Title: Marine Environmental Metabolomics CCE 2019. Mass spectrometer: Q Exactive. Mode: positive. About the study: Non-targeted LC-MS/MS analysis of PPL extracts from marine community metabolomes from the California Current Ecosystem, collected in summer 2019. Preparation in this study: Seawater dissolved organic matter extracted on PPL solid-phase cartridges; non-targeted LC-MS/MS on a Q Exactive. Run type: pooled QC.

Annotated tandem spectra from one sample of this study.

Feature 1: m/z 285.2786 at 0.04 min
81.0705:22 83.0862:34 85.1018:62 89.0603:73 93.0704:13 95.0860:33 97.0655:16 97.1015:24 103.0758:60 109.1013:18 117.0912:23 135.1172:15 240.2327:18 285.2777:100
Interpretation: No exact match. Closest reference: FA 14:0 ([M+H]+ 229.2162), shifted by +56.0626 (+C4H8). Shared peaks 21, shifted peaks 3. That gives C18H36O2 ([M+H]+). Likely change: C4H8 more (longer chain). The link is tentative.
Peak formulas, by exact mass: 285.2777 C18H37O2+ precursor; 135.1172 C10H15+; 117.0912 C6H13O2+; 109.1013 C8H13+; 103.0758 C5H11O2+; 97.1015 C7H13+; 97.0655 C6H9O+; 95.0860 C7H11+; 93.0704 C7H9+; 85.1018 C6H13+; 83.0862 C6H11+; 81.0705 C6H9+

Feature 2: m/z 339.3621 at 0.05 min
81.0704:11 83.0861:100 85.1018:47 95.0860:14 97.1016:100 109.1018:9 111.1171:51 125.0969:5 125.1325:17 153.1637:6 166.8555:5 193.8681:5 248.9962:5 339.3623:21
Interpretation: Ion C23H47O+, likely [M+H]+ of C23H46O; structure open.
Peak formulas, by exact mass: 339.3623 C23H47O+ precursor; 153.1637 C11H21+; 125.1325 C9H17+; 111.1171 C8H15+; 109.1018 C8H13+; 97.1016 C7H13+; 95.0860 C7H11+; 85.1018 C6H13+; 83.0861 C6H11+; 81.0704 C6H9+

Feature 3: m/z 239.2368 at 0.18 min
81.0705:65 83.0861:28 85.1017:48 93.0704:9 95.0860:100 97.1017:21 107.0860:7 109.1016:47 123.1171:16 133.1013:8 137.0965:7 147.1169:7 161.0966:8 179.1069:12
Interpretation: Composition C16H31O+; not identified further. Likely class: Fatty Acyls.
Peak formulas, by exact mass: 123.1171 C9H15+; 109.1016 C8H13+; 107.0860 C8H11+; 97.1017 C7H13+; 95.0860 C7H11+; 93.0704 C7H9+; 85.1017 C6H13+; 83.0861 C6H11+; 81.0705 C6H9+

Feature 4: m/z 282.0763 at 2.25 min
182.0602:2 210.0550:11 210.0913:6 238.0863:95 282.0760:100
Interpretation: Composition C16H12NO4+; not identified further.
Peak formulas, by exact mass: 282.0760 C16H12NO4+ precursor; 238.0863 C15H12NO2+ (CO2 lost); 210.0913 C14H12NO+ (C2O3 lost); 210.0550 C13H8NO2+ (C3H4O2 lost)

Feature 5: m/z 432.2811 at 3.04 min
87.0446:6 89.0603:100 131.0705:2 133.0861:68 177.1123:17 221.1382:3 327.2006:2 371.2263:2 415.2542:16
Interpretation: Nonaethylene glycol, OCCOCCOCCOCCOCCOCCOCCOCCOCCO or a close isomer (C18H38O10, [M+NH4]+). Likely class: Organooxygen compounds.
Peak formulas, by exact mass: 415.2542 C18H39O10+ (NH3 lost); 177.1123 C8H17O4+; 133.0861 C6H13O3+; 89.0603 C4H9O2+; 87.0446 C4H7O2+
Possible structures for C18H38O10 [M+NH4]+ (probability): 0.44 Nonaethylene glycol, OCCOCCOCCOCCOCCOCCOCCOCCOCCO; 0.56 something else

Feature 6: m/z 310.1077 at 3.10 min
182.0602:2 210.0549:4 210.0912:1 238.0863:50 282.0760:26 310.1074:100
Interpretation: Ion formula probably C18H16NO4+.
Peak formulas, by exact mass: 310.1074 C18H16NO4+ precursor; 282.0760 C16H12NO4+ (C2H4 lost); 238.0863 C15H12NO2+ (C3H4O2 lost); 210.0549 C13H8NO2+

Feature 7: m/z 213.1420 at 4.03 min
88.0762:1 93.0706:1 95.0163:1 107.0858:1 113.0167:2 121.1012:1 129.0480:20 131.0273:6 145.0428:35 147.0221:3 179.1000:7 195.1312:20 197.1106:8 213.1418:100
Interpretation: Not annotated.

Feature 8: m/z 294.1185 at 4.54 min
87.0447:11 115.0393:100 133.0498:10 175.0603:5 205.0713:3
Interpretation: Ion C11H20NO8+, likely [M+NH4]+ of C11H16O8; structure open.
Peak formulas, by exact mass: 175.0603 C7H11O5+; 133.0498 C5H9O4+; 115.0393 C5H7O3+; 87.0447 C4H7O2+
Possible structures for C11H16O8 [M+NH4]+ (probability): 0.16 CC(=O)OC(C)C(=O)OC(C)C(=O)OC(C)C(=O)O; 0.05 CC(=O)OCOC(=O)CCCC(=O)OCOC(C)=O (in silico); 0.03 1,1,1-triacetyloxypropan-2-yl acetate, CC(=O)OC(C)C(OC(C)=O)(OC(C)=O)OC(C)=O; 0.76 something else

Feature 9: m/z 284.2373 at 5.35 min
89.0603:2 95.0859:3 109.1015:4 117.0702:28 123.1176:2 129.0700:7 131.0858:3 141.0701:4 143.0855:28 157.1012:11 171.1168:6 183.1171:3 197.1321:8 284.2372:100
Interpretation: Composition C20H30N+; not identified further.
Peak formulas, by exact mass: 284.2372 C20H30N+ precursor; 183.1171 C14H15+; 171.1168 C13H15+; 157.1012 C12H13+; 143.0855 C11H11+; 141.0701 C11H9+; 131.0858 C10H11+; 129.0700 C10H9+; 123.1176 C9H15+; 117.0702 C9H9+; 109.1015 C8H13+; 95.0859 C7H11+

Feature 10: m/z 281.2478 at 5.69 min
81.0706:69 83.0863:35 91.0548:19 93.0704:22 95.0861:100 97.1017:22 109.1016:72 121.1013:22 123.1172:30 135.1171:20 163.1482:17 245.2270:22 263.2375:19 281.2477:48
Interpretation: Composition C18H33O2+; not identified further. Likely class: Fatty Acyls.
Peak formulas, by exact mass: 281.2477 C18H33O2+ precursor; 263.2375 C18H31O+ (H2O lost); 245.2270 C18H29+ (2 H2O lost); 163.1482 C12H19+; 135.1171 C10H15+; 123.1172 C9H15+; 121.1013 C9H13+; 109.1016 C8H13+; 97.1017 C7H13+; 95.0861 C7H11+; 93.0704 C7H9+; 91.0548 C7H7+; 83.0863 C6H11+; 81.0706 C6H9+

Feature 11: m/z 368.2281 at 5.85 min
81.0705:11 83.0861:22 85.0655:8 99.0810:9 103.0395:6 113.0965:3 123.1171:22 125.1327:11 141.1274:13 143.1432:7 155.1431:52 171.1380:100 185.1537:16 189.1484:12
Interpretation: Ion C16H34NO8+, likely [M+NH4]+ of C16H30O8; structure open.
Peak formulas, by exact mass: 189.1484 C10H21O3+; 185.1537 C11H21O2+; 171.1380 C10H19O2+; 155.1431 C10H19O+; 143.1432 C9H19O+; 141.1274 C9H17O+; 125.1327 C9H17+; 123.1171 C9H15+; 103.0395 C4H7O3+; 99.0810 C6H11O+; 85.0655 C5H9O+; 83.0861 C6H11+; 81.0705 C6H9+
